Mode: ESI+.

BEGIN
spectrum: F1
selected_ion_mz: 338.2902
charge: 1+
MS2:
(321.2646; 40) [C17H37O5+]
(321.2059; 13)
(321.1681; 12)
(303.1953; 33)
(289.1799; 45)
(289.1456; 15)
(275.2003; 13)
(271.1694; 78)
(243.1745; 14)
(225.1646; 12)
(212.2374; 23) [C14H30N+]
(195.1227; 41) [C8H19O5+]
(171.1170; 36)
(169.1012; 11)
(159.1170; 12) [C12H15+]
(155.1066; 24) [C9H15O2+]
(147.1168; 12) [C11H15+]
(145.1012; 16) [C11H13+]
(143.0860; 11)
(133.1008; 14) [C10H13+]
(133.0860; 49)
(123.1169; 15) [C9H15+]
(121.1012; 15) [C9H13+]
(119.0855; 14) [C9H11+]
(113.0597; 17) [C6H9O2+]
(109.1012; 13) [C8H13+]
(109.0650; 15) [C7H9O+]
(107.0856; 12) [C8H11+]
(105.0700; 15) [C8H9+]
(97.0650; 13) [C6H9O+]
(95.0856; 17) [C7H11+]
(95.0492; 14) [C6H7O+]
(91.0543; 26) [C7H7+]
(89.0598; 100)
(85.1014; 15) [C6H13+]
(81.0701; 25) [C6H9+]
END
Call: Composition C17H40NO5+; not identified further. Class: Organooxygen compounds. tR 9.9 min.

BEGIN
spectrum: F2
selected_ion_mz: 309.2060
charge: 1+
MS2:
(291.1959; 19) [C18H27O3+]
(277.1803; 19) [C17H25O3+]
(259.1694; 21) [C17H23O2+]
(249.1480; 22) [C15H21O3+]
(235.1324; 31) [C14H19O3+]
(207.1381; 54) [C13H19O2+]
(203.1067; 40)
(185.0963; 40)
(177.1278; 19) [C12H17O+]
(175.1120; 100) [C12H15O+]
(161.0963; 57) [C11H13O+]
(159.1172; 23) [C12H15+]
(159.0807; 20) [C11H11O+]
(157.1014; 51) [C12H13+]
(147.1170; 39) [C11H15+]
(147.0807; 20) [C10H11O+]
(143.0858; 22) [C11H11+]
(135.0808; 17) [C9H11O+]
(133.1013; 83) [C10H13+]
(131.0856; 47) [C10H11+]
(121.1012; 19) [C9H13+]
(121.0651; 19) [C8H9O+]
(119.0856; 44) [C9H11+]
(117.0700; 18) [C9H9+]
(109.1014; 21) [C8H13+]
(109.0650; 25) [C7H9O+]
(107.0857; 32) [C8H11+]
(107.0493; 99) [C7H7O+]
(105.0699; 32) [C8H9+]
(101.0598; 30) [C5H9O2+]
(95.0856; 25) [C7H11+]
(93.0700; 37) [C7H9+]
(91.0543; 27) [C7H7+]
(85.0649; 26) [C5H9O+]
(81.0701; 55) [C6H9+]
(79.0544; 23) [C6H7+]
END
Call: Composition C18H29O4+; not identified further. tR 9.9 min.

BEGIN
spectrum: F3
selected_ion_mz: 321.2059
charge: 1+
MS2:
(321.2066; 100) [C19H29O4+ (precursor)]
(303.2318; 5)
(303.1960; 6) [C19H27O3+]
(289.2281; 6)
(289.1802; 22) [C18H25O3+]
(283.3190; 10)
(271.1695; 9) [C18H23O2+]
(219.1382; 91) [C14H19O2+]
(193.1590; 5) [C13H21O+]
(191.1432; 41) [C13H19O+]
(177.1274; 8) [C12H17O+]
(173.1326; 5) [C13H17+]
(163.1120; 7) [C11H15O+]
(161.0965; 6) [C11H13O+]
(159.1171; 5) [C12H15+]
(151.1116; 5) [C10H15O+]
(149.0959; 5) [C10H13O+]
(147.1171; 5) [C11H15+]
(145.1014; 5) [C11H13+]
(137.0964; 6) [C9H13O+]
(135.1169; 4) [C10H15+]
(135.0803; 7) [C9H11O+]
(133.1013; 8) [C10H13+]
(123.0805; 6) [C8H11O+]
(121.1013; 6) [C9H13+]
(119.0856; 8) [C9H11+]
(113.0598; 14) [C6H9O2+]
(109.1013; 8) [C8H13+]
(109.0650; 8) [C7H9O+]
(107.0856; 8) [C8H11+]
(105.0700; 5) [C8H9+]
(97.0285; 24) [C5H5O2+]
(95.0856; 8) [C7H11+]
(93.0700; 6) [C7H9+]
(85.0650; 6) [C5H9O+]
(81.0701; 5) [C6H9+]
END
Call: Composition C19H29O4+; not identified further. tR 10.0 min.

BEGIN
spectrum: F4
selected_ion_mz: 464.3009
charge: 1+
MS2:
(464.3026; 49) [C26H42NO6+ (precursor)]
(446.2909; 87) [C26H40NO5+]
(428.2801; 90) [C26H38NO4+]
(191.1075; 30) [C12H15O2+]
(189.1271; 35) [C13H17O+]
(185.1326; 52) [C14H17+]
(175.1124; 38) [C12H15O+]
(173.1323; 45) [C13H17+]
(171.1171; 51) [C13H15+]
(163.1120; 36) [C11H15O+]
(161.1324; 33) [C12H17+]
(161.0965; 35) [C11H13O+]
(159.1168; 73) [C12H15+]
(157.1016; 56) [C12H13+]
(151.1118; 60) [C10H15O+]
(149.0964; 44) [C10H13O+]
(147.1170; 60) [C11H15+]
(145.1014; 65) [C11H13+]
(135.1169; 62) [C10H15+]
(135.0804; 47) [C9H11O+]
(133.1014; 66) [C10H13+]
(123.1169; 32) [C9H15+]
(123.0805; 34) [C8H11O+]
(121.1013; 69) [C9H13+]
(119.0857; 54) [C9H11+]
(111.0808; 30) [C7H11O+]
(109.1013; 100) [C8H13+]
(109.0649; 43) [C7H9O+]
(107.0856; 69) [C8H11+]
(106.0502; 32) [C3H8NO3+]
(105.0701; 43) [C8H9+]
(95.0857; 62) [C7H11+]
(95.0494; 31) [C6H7O+]
(93.0699; 45) [C7H9+]
(85.0650; 36) [C5H9O+]
(81.0701; 52) [C6H9+]
END
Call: Composition C26H42NO6+; not identified further. tR 10.0 min.

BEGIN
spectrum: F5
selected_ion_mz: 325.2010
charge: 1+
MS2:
(325.2011; 4) [C18H29O5+ (precursor)]
(293.1747; 8) [C17H25O4+]
(269.1382; 19) [C14H21O5+]
(251.1273; 2)
(237.1121; 89) [C13H17O4+]
(219.1014; 3)
(209.1172; 100) [C12H17O3+]
(191.1066; 5) [C12H15O2+]
(181.1222; 3)
(181.0494; 5) [C9H9O4+]
(153.0546; 8) [C8H9O3+]
(115.0389; 3)
(111.0440; 5) [C6H7O2+]
END
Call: Best ion formula, uncertain: C18H29O5+. tR 10.0 min.

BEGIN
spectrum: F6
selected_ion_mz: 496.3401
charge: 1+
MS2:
(496.3403; 20) [C24H51NO7P+ (precursor)]
(478.3298; 9) [C24H49NO6P+]
(313.2739; 3)
(184.0735; 100) [C5H15NO4P+]
(124.9999; 7) [C2H6O4P+]
(104.1071; 85) [C5H14NO+]
(86.0966; 18) [C5H12N+]
END
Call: Fragments are those of a lysophosphatidylcholine. Mass fits LPC 16:0, C24H50NO7P, as [M+H]+. tR 10.1 min.

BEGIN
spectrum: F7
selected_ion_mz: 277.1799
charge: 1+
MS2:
(277.1802; 21) [C17H25O3+ (precursor)]
(245.1537; 51) [C16H21O2+]
(227.1431; 27) [C16H19O+]
(217.1588; 25) [C15H21O+]
(199.1482; 46) [C15H19+]
(185.1326; 17) [C14H17+]
(177.1275; 39) [C12H17O+]
(171.1171; 13) [C13H15+]
(161.0962; 100) [C11H13O+]
(159.1170; 21) [C12H15+]
(157.1013; 34) [C12H13+]
(149.0962; 23) [C10H13O+]
(147.0805; 60) [C10H11O+]
(145.1012; 15) [C11H13+]
(143.0856; 35) [C11H11+]
(135.0804; 32) [C9H11O+]
(133.1012; 56) [C10H13+]
(131.0856; 35) [C10H11+]
(129.0698; 17) [C10H9+]
(121.1011; 15) [C9H13+]
(121.0648; 52) [C8H9O+]
(119.0856; 57) [C9H11+]
(117.0699; 26) [C9H9+]
(111.0440; 15) [C6H7O2+]
(109.1012; 15) [C8H13+]
(109.0648; 32) [C7H9O+]
(107.0855; 26) [C8H11+]
(105.0699; 27) [C8H9+]
(97.0649; 25) [C6H9O+]
(95.0855; 34) [C7H11+]
(95.0492; 13) [C6H7O+]
(93.0699; 37) [C7H9+]
(91.0543; 50) [C7H7+]
(85.0649; 15) [C5H9O+]
(81.0701; 22) [C6H9+]
(79.0545; 28) [C6H7+]
END
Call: Composition C17H25O3+; not identified further. tR 10.1 min.

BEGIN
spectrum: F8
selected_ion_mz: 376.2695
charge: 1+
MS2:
(313.2159; 8)
(309.2075; 10)
(213.1844; 9) [C13H25O2+]
(203.1437; 8) [C14H19O+]
(199.1692; 9) [C12H23O2+]
(181.1585; 16) [C12H21O+]
(171.1166; 7) [C13H15+]
(163.1485; 20) [C12H19+]
(161.0811; 62) [C7H13O4+]
(157.1014; 7) [C12H13+]
(149.0962; 7) [C10H13O+]
(147.1165; 7) [C11H15+]
(147.0651; 11) [C6H11O4+]
(145.1012; 7) [C11H13+]
(143.0704; 75) [C7H11O3+]
(133.1011; 7) [C10H13+]
(131.0857; 7) [C10H11+]
(129.0547; 47) [C6H9O3+]
(121.1011; 8) [C9H13+]
(119.0855; 13) [C9H11+]
(115.0755; 42) [C6H11O2+]
(111.0805; 8) [C7H11O+]
(111.0441; 100) [C6H7O2+]
(109.1013; 8) [C8H13+]
(109.0647; 7) [C7H9O+]
(107.0856; 12) [C8H11+]
(105.0697; 6) [C8H9+]
(101.0598; 22) [C5H9O2+]
(97.0649; 18) [C6H9O+]
(95.0856; 15) [C7H11+]
(93.0699; 10) [C7H9+]
(91.0545; 7) [C7H7+]
(83.0858; 9) [C6H11+]
(83.0493; 18) [C5H7O+]
(81.0700; 13) [C6H9+]
(79.0545; 7) [C6H7+]
END
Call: Likely formula C19H34O6 ([M+NH4]+, ion C19H38NO6+). Class: Fatty Acyls. tR 10.1 min.

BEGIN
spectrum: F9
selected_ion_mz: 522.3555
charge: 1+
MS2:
(522.3558; 19) [C26H53NO7P+ (precursor)]
(504.3452; 8) [C26H51NO6P+]
(184.0735; 100) [C5H15NO4P+]
(124.9999; 7) [C2H6O4P+]
(104.1071; 84) [C5H14NO+]
(86.0966; 18) [C5H12N+]
END
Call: Lipid: LPC 18:1 (C26H52NO7P, [M+H]+). The chain is known only by its carbons and double bonds. tR 10.1 min.

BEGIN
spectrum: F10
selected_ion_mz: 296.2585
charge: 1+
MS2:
(296.2590; 29) [C18H34NO2+ (precursor)]
(279.2320; 100) [C18H31O2+]
(261.2215; 30) [C18H29O+]
(251.2372; 9) [C17H31O+]
(243.2109; 17) [C18H27+]
(233.2265; 17) [C17H29+]
(183.1380; 6) [C11H19O2+]
(173.1326; 6)
(170.1176; 9) [C9H16NO2+]
(163.1480; 7) [C12H19+]
(163.1118; 7)
(153.1275; 64) [C10H17O+]
(153.0914; 7) [C9H13O2+]
(151.1482; 6) [C11H19+]
(149.1326; 11) [C11H17+]
(149.0962; 8) [C10H13O+]
(145.1014; 6) [C11H13+]
(141.1274; 14) [C9H17O+]
(137.1325; 9) [C10H17+]
(135.1169; 40) [C10H15+]
(135.0806; 9) [C9H11O+]
(133.1013; 8) [C10H13+]
(131.0857; 9) [C10H11+]
(125.0962; 7) [C8H13O+]
(123.1169; 15) [C9H15+]
(121.1012; 33) [C9H13+]
(111.0805; 6) [C7H11O+]
(109.1013; 29) [C8H13+]
(107.0856; 34) [C8H11+]
(97.1012; 12) [C7H13+]
(97.0649; 10) [C6H9O+]
(95.0856; 47) [C7H11+]
(93.0700; 30) [C7H9+]
(83.0857; 25) [C6H11+]
(81.0701; 47) [C6H9+]
(79.0545; 15) [C6H7+]
END
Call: Composition C18H34NO2+; not identified further. tR 10.2 min.

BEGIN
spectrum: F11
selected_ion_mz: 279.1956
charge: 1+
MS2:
(279.1958; 13) [C17H27O3+ (precursor)]
(247.1694; 100) [C16H23O2+]
(247.1338; 5)
(229.1588; 21) [C16H21O+]
(219.1745; 83) [C15H23O+]
(219.1384; 8) [C14H19O2+]
(211.1481; 5) [C16H19+]
(205.1225; 5) [C13H17O2+]
(201.1637; 14) [C15H21+]
(201.1275; 4) [C14H17O+]
(191.1066; 6) [C12H15O2+]
(189.1273; 5) [C13H17O+]
(187.1482; 6) [C14H19+]
(187.1119; 5)
(179.0853; 5)
(173.1325; 5) [C13H17+]
(173.0961; 4)
(163.1120; 5) [C11H15O+]
(159.1170; 14) [C12H15+]
(151.1119; 4)
(149.0963; 6) [C10H13O+]
(149.0235; 5)
(145.1014; 13) [C11H13+]
(135.1168; 5) [C10H15+]
(135.0805; 3)
(133.1013; 5) [C10H13+]
(131.0855; 6) [C10H11+]
(121.1011; 6) [C9H13+]
(119.0856; 6) [C9H11+]
(111.1170; 4) [C8H15+]
(109.1013; 4) [C8H13+]
(107.0856; 6) [C8H11+]
(105.0701; 4)
(95.0856; 9) [C7H11+]
(93.0700; 5) [C7H9+]
(81.0700; 6) [C6H9+]
END
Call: Composition C17H27O3+; not identified further. tR 10.2 min.

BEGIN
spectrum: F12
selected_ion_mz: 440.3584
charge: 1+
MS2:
(423.3317; 12) [C22H47O7+]
(283.1753; 37) [C12H27O7+]
(239.1489; 4) [C10H23O6+]
(195.1228; 4)
(177.1123; 17) [C8H17O4+]
(133.0860; 62) [C6H13O3+]
(89.0598; 100) [C4H9O2+]
(87.0442; 2)
(85.1013; 14) [C6H13+]
END
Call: Likely formula C22H46O7 ([M+NH4]+, ion C22H50NO7+). Class: Organooxygen compounds. tR 10.2 min.
Ranked candidates for C22H46O7 [M+NH4]+: CCCCCCCCCCOCCOCCOCCOCCOCCOCCO 0.45; CC(C)CCCCCCCOCCOCCOCCOCCOCCOCCO 0.06; other 0.49

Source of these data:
Source given for the study: Ocean Environmental Samples
Instrument: Q Exactive
This injection: method: Q Exactive LC-MS
Study: 220420 PlumesBlooms EnvMetabOrbi
Tags: Ocean
